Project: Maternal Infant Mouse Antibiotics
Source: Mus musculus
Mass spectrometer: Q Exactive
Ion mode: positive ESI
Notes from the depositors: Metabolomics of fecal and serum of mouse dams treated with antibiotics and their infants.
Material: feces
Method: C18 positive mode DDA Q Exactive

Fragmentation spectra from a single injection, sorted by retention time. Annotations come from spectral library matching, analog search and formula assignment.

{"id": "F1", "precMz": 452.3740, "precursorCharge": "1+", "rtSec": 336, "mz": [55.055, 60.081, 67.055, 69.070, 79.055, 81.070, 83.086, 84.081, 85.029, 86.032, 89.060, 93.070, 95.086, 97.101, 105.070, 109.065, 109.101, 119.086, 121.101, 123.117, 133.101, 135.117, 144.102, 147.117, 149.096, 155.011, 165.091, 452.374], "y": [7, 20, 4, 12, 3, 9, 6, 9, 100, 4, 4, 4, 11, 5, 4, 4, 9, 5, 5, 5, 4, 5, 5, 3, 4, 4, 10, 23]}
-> The ion is C27H50NO4+. Class: Fatty Acyls. Estimated probability 1.00.
Fragment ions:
55.055 = C4H7+
60.081 = C3H10N+
69.070 = C5H9+
81.070 = C6H9+
83.086 = C6H11+
84.081 = C5H10N+
85.029 = C4H5O2+
95.086 = C7H11+
97.101 = C7H13+
109.065 = C7H9O+
109.101 = C8H13+
119.086 = C9H11+
123.117 = C9H15+
135.117 = C10H15+
144.102 = C7H14NO2+
149.096 = C10H13O+
165.091 = C10H13O2+
452.374 = C27H50NO4+ precursor

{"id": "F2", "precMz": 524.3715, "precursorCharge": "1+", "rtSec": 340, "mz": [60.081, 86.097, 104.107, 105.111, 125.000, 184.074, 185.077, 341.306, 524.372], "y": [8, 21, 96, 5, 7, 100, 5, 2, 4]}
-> Level 3: LPC 18:0 | C26H54NO7P | [M+H]+. The spectrum gives chain length, not branching or attachment site.
Fragment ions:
60.081 = C3H10N+
86.097 = C5H12N+
104.107 = C5H14NO+
125.000 = C2H6O4P+
184.074 = C5H15NO4P+
524.372 = C26H55NO7P+ precursor

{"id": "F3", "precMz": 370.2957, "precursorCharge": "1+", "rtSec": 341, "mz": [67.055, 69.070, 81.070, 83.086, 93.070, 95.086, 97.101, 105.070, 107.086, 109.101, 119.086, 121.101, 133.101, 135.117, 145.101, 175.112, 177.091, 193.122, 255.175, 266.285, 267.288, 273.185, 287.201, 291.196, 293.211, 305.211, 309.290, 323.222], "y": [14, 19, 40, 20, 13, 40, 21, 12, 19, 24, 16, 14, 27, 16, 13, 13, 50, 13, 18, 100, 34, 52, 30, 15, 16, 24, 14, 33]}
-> The ion is C21H40NO4+. Estimated probability 0.97.
Fragment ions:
67.055 = C5H7+
69.070 = C5H9+
81.070 = C6H9+
83.086 = C6H11+
93.070 = C7H9+
95.086 = C7H11+
97.101 = C7H13+
105.070 = C8H9+
107.086 = C8H11+
109.101 = C8H13+
119.086 = C9H11+
133.101 = C10H13+
135.117 = C10H15+
145.101 = C11H13+
175.112 = C12H15O+
177.091 = C11H13O2+
193.122 = C12H17O2+
266.285 = C18H36N+
293.211 = C18H29O3+ loss of C3H11NO

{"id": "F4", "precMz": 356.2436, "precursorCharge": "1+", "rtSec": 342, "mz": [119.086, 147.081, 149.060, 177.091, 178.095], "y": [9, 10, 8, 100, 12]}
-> [M+NH4]+ of C19H30O5: Piperonyl butoxide, CCCCOCCOCCOCc1cc2c(cc1CCC)OCO2. Class: Benzodioxoles. Estimated probability 0.92.
Candidates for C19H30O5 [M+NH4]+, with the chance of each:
Piperonyl butoxide, CCCCOCCOCCOCc1cc2c(cc1CCC)OCO2 92%
other 8%
Fragment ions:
119.086 = C9H11+
147.081 = C10H11O+
149.060 = C9H9O2+
177.091 = C11H13O2+ (piece *Cc1cc2c(cc1CCC)OCO2)

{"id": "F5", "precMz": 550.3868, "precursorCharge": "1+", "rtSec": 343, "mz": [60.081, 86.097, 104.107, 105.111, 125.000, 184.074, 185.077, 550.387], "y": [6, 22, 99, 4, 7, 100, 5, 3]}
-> Lipid: LPC 20:1 (C28H56NO7P, [M+H]+). The chain is known only by its carbons and double bonds.
Fragment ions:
60.081 = C3H10N+
86.097 = C5H12N+
104.107 = C5H14NO+
125.000 = C2H6O4P+
184.074 = C5H15NO4P+
550.387 = C28H57NO7P+ precursor

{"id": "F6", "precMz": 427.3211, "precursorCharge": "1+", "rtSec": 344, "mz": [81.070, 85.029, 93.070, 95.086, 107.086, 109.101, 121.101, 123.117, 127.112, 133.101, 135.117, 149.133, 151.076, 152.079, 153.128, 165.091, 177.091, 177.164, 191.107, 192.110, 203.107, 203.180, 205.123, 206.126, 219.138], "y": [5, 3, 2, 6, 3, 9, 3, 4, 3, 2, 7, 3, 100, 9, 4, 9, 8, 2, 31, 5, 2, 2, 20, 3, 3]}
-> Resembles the [M+H]+ spectrum of a known compound (CC(C)=CCCC(C)=CCCC(C)=CCC=C(C)CCc1cc(O)cc(O)c1O, m/z 399.2894); the precursor differs by +C2H4. 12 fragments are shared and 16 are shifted. So [M+H]+ of C28H42O3. The formula is firmer than the structure.
Fragment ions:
81.070 = C6H9+
93.070 = C7H9+
95.086 = C7H11+
107.086 = C8H11+
109.101 = C8H13+
123.117 = C9H15+
133.101 = C10H13+
135.117 = C10H15+
149.133 = C11H17+
151.076 = C9H11O2+
153.128 = C10H17O+
165.091 = C10H13O2+
177.091 = C11H13O2+
177.164 = C13H21+
191.107 = C12H15O2+
203.107 = C13H15O2+
203.180 = C15H23+
205.123 = C13H17O2+

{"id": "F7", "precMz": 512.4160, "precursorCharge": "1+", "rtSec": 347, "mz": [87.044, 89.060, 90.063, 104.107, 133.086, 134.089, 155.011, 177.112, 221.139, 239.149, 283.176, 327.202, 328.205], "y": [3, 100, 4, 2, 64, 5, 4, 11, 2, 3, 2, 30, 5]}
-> C26H58NO8+; most likely C26H54O8 as [M+NH4]+. No structure assigned. Class: Organooxygen compounds. Estimated probability 0.95.
Candidates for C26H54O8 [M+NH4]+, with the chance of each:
Dodecylheptaglycol, CCCCCCCCCCCCOCCOCCOCCOCCOCCOCCOCCO 30%
CCCCCCCCCCC(C)OCCOCCOCCOCCOCCOCCOCCO (in silico) 5%
other 65%
Fragment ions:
89.060 = C4H9O2+
133.086 = C6H13O3+
177.112 = C8H17O4+
327.202 = C14H31O8+

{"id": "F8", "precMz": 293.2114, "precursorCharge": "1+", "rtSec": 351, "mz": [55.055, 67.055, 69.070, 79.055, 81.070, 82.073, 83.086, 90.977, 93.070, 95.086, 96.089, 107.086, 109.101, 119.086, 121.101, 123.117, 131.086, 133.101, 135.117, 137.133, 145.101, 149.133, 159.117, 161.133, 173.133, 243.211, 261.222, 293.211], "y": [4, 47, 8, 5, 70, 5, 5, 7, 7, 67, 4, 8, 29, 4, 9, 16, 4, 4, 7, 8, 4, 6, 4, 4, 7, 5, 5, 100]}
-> The ion is C18H29O3+. Class: Fatty Acyls. Estimated probability 1.00.
Fragment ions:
55.055 = C4H7+
67.055 = C5H7+
69.070 = C5H9+
79.055 = C6H7+
81.070 = C6H9+
83.086 = C6H11+
93.070 = C7H9+
95.086 = C7H11+
107.086 = C8H11+
109.101 = C8H13+
119.086 = C9H11+
123.117 = C9H15+
131.086 = C10H11+
133.101 = C10H13+
135.117 = C10H15+
137.133 = C10H17+
145.101 = C11H13+
149.133 = C11H17+
159.117 = C12H15+
161.133 = C12H17+
173.133 = C13H17+
293.211 = C18H29O3+ precursor

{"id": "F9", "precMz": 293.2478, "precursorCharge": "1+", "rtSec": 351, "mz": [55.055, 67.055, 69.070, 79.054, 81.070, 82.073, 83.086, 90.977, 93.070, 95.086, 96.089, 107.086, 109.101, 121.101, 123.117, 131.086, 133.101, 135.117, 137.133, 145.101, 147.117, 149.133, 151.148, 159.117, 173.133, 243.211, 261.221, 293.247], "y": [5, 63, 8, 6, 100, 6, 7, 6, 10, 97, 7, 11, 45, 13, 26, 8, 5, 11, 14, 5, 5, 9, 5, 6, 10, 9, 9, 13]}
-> The ion is C19H33O2+. Class: Fatty Acyls. Estimated probability 1.00.
Fragment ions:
55.055 = C4H7+
67.055 = C5H7+
69.070 = C5H9+
79.054 = C6H7+
81.070 = C6H9+
83.086 = C6H11+
93.070 = C7H9+
95.086 = C7H11+
107.086 = C8H11+
109.101 = C8H13+
123.117 = C9H15+
131.086 = C10H11+
133.101 = C10H13+
135.117 = C10H15+
137.133 = C10H17+
145.101 = C11H13+
147.117 = C11H15+
149.133 = C11H17+
151.148 = C11H19+
159.117 = C12H15+
243.211 = C18H27+ loss of CH6O2
261.221 = C18H29O+ loss of CH4O
293.247 = C19H33O2+ precursor

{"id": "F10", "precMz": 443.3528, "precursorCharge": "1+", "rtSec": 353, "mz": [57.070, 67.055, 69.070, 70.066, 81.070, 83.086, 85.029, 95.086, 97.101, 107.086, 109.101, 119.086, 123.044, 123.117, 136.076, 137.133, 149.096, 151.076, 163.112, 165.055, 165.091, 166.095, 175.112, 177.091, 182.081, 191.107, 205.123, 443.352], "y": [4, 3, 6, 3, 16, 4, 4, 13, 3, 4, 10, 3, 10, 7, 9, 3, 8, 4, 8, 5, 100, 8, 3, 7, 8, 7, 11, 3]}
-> The ion is C29H47O3+. Class: Prenol lipids. Estimated probability 1.00.
Fragment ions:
57.070 = C4H9+
69.070 = C5H9+
81.070 = C6H9+
85.029 = C4H5O2+
95.086 = C7H11+
109.101 = C8H13+
123.044 = C7H7O2+
123.117 = C9H15+
149.096 = C10H13O+
151.076 = C9H11O2+
163.112 = C11H15O+
165.055 = C9H9O3+
165.091 = C10H13O2+
177.091 = C11H13O2+
191.107 = C12H15O2+
205.123 = C13H17O2+
443.352 = C29H47O3+ precursor

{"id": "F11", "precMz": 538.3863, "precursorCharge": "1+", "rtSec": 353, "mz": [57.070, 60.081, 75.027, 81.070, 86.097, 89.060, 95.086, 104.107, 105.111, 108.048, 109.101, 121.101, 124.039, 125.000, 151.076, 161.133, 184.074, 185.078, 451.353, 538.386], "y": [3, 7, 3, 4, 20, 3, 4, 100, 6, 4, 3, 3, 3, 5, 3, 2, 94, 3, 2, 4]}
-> LPC 19:0, C27H56NO7P, [M+H]+; lysophosphatidylcholine by its class-specific fragments.
Fragment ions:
60.081 = C3H10N+
86.097 = C5H12N+
95.086 = C7H11+
104.107 = C5H14NO+
125.000 = C2H6O4P+
184.074 = C5H15NO4P+
538.386 = C27H57NO7P+ precursor

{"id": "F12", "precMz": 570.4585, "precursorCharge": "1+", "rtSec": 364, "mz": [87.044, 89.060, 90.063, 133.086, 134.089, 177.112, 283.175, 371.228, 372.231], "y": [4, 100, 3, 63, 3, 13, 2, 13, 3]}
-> C29H64NO9+; most likely C29H60O9 as [M+NH4]+. No structure assigned. Class: Organooxygen compounds. Estimated probability 0.96.
Candidates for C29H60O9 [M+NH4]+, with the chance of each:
CCCCCCCCCCCC(C)OCCOCCOCCOCCOCCOCCOCCOCCO 26%
CCCCCCCCCCCCCOCCOCCOCCOCCOCCOCCOCCOCCO 14%
CCCCCCCCCCC(CC)OCCOCCOCCOCCOCCOCCOCCOCCO (in silico) 4%
CCCCCCC(CCCCCC)OCCOCCOCCOCCOCCOCCOCCOCCO (in silico) 3%
other 53%
Fragment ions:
89.060 = C4H9O2+
133.086 = C6H13O3+
177.112 = C8H17O4+
371.228 = C16H35O9+

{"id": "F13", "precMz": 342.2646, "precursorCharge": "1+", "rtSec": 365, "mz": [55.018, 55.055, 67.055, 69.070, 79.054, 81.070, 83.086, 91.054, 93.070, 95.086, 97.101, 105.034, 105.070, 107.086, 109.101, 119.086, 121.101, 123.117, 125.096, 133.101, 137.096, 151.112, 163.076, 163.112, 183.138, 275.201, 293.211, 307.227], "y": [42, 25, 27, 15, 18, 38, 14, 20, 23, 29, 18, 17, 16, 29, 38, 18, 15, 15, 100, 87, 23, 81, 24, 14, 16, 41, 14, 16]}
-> The ion is C19H36NO4+. Estimated probability 0.99.
Fragment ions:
55.018 = C3H3O+
55.055 = C4H7+
67.055 = C5H7+
69.070 = C5H9+
79.054 = C6H7+
81.070 = C6H9+
83.086 = C6H11+
91.054 = C7H7+
93.070 = C7H9+
95.086 = C7H11+
97.101 = C7H13+
105.034 = C7H5O+
105.070 = C8H9+
107.086 = C8H11+
109.101 = C8H13+
119.086 = C9H11+
123.117 = C9H15+
125.096 = C8H13O+
133.101 = C10H13+
137.096 = C9H13O+
151.112 = C10H15O+
163.076 = C10H11O2+
163.112 = C11H15O+
183.138 = C11H19O2+
275.201 = C18H27O2+ loss of CH9NO2
293.211 = C18H29O3+ loss of CH7NO
307.227 = C19H31O3+ loss of H2O + NH3

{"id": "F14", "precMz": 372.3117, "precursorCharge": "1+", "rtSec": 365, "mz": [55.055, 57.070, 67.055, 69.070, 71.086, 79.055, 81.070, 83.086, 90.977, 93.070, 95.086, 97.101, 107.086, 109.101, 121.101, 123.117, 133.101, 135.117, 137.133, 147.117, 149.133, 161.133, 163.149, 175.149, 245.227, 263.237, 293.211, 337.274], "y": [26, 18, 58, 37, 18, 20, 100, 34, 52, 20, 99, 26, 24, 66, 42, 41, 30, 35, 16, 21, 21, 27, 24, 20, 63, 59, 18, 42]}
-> C21H38O4, [M+NH4]+: MG 18:2 or an isomer (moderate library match). Double-bond position and branching are not determined. Class: monoacylglycerol.
Fragment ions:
71.086 = C5H11+
79.055 = C6H7+
81.070 = C6H9+
83.086 = C6H11+
93.070 = C7H9+
95.086 = C7H11+
97.101 = C7H13+
107.086 = C8H11+
109.101 = C8H13+
123.117 = C9H15+
133.101 = C10H13+
135.117 = C10H15+
137.133 = C10H17+
147.117 = C11H15+
149.133 = C11H17+
161.133 = C12H17+
163.149 = C12H19+
175.149 = C13H19+
245.227 = C18H29+
263.237 = C18H31O+
337.274 = C21H37O3+ loss of H2O + NH3

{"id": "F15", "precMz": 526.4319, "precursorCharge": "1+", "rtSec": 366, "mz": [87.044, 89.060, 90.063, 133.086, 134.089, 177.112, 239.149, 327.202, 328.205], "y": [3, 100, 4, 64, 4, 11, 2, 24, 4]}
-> C27H60NO8+; most likely C27H56O8 as [M+NH4]+. No structure assigned. Class: Organooxygen compounds. Estimated probability 0.99.
Candidates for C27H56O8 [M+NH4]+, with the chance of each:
CCCCCCCCCCCCCOCCOCCOCCOCCOCCOCCOCCO 19%
CCCCCCCCCCCC(C)OCCOCCOCCOCCOCCOCCOCCO (in silico) 10%
other 71%
Fragment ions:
327.202 = C14H31O8+

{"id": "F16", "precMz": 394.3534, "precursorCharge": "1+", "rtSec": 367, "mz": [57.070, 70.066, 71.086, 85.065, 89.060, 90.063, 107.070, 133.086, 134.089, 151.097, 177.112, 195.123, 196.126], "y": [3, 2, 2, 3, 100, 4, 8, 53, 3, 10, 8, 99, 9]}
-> C21H48NO5+; most likely C21H44O5 as [M+NH4]+. No structure assigned. Class: Organooxygen compounds. Estimated probability 0.98.
Candidates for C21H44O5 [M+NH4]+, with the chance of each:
2-[2-[2-(2-tridecoxyethoxy)ethoxy]ethoxy]ethanol, CCCCCCCCCCCCCOCCOCCOCCOCCO 13%
2-[2-[2-(2-tridecan-7-yloxyethoxy)ethoxy]ethoxy]ethanol, CCCCCCC(CCCCCC)OCCOCCOCCOCCO 6%
CCCCCCCCCCCC(C)OCCOCCOCCOCCO (in silico) 4%
other 77%
Fragment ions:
107.070 = C4H11O3+
151.097 = C6H15O4+
195.123 = C8H19O5+

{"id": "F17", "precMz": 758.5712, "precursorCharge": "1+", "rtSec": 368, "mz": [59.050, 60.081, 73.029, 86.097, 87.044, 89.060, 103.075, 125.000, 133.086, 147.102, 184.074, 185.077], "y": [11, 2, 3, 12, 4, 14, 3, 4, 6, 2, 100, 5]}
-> PC 34:2, C42H80NO8P, [M+H]+; phosphatidylcholine by its class-specific fragments.
Fragment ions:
59.050 = C3H7O+
86.097 = C5H12N+
125.000 = C2H6O4P+
184.074 = C5H15NO4P+

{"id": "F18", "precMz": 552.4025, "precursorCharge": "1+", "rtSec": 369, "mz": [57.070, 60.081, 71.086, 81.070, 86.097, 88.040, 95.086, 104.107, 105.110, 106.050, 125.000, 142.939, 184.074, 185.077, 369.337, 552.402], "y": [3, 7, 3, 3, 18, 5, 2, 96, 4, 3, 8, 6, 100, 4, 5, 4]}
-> lysophosphatidylcholine; LPC 20:0; C28H58NO7P; [M+H]+. Branching and the place of the chain on the backbone are not determined.
Fragment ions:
60.081 = C3H10N+
86.097 = C5H12N+
88.040 = C3H6NO2+
104.107 = C5H14NO+
125.000 = C2H6O4P+
184.074 = C5H15NO4P+
369.337 = C23H45O3+
552.402 = C28H59NO7P+ precursor

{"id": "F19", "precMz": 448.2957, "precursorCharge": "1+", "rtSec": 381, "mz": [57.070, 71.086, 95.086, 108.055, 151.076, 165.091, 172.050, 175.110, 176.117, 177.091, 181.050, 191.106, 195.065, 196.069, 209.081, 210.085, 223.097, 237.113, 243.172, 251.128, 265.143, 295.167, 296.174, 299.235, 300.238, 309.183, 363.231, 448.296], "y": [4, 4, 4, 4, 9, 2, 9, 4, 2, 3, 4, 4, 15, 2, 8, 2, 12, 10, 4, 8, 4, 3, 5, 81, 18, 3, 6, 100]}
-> Unassigned.

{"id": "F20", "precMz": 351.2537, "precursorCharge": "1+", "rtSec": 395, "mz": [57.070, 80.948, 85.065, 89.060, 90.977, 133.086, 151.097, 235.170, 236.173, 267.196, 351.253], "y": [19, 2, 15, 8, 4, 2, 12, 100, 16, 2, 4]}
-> C21H35O4+; most likely C21H34O4 as [M+H]+. No structure assigned. Estimated probability 0.96.
Fragment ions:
57.070 = C4H9+
85.065 = C5H9O+
151.097 = C6H15O4+
235.170 = C15H23O2+
351.253 = C21H35O4+ precursor
